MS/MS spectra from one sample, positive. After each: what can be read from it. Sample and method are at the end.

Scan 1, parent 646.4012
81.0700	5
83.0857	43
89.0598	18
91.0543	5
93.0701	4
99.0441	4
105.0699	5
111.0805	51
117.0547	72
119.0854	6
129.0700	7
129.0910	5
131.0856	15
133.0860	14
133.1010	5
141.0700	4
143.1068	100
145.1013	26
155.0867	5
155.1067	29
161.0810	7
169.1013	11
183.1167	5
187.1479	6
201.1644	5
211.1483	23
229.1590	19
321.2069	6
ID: C29H60NO14+; most likely C29H56O14 as [M+NH4]+. No structure assigned. Likely class: Carboxylic acids and derivatives. (p = 0.97). Retention 8.3 min.

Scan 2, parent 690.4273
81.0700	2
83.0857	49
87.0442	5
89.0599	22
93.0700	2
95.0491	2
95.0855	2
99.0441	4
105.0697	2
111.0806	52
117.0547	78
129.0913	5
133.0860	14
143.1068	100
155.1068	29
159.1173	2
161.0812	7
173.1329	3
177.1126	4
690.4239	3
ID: C31H64NO15+; most likely C31H60O15 as [M+NH4]+. No structure assigned. (p = 0.99). Retention 8.3 min.

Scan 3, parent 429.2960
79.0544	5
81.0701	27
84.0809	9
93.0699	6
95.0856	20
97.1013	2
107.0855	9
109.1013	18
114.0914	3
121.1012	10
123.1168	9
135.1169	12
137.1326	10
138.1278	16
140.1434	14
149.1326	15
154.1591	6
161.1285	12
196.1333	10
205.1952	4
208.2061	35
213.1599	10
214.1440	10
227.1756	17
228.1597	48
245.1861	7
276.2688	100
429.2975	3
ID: Peaks explained: 276.2688 C19H34N+, 228.1597 C12H22NO3+, 208.2061 C14H26N+. C22H41N2O6+; most likely C22H40N2O6 as [M+H]+. No structure assigned. (p = 0.96). Retention 8.3 min.

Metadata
Source given for the study: Ocean Environmental Samples
Mass spectrometer: Q Exactive
This injection: method: Q Exactive
Study: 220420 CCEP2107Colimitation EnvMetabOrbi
Keywords: Ocean
Accession: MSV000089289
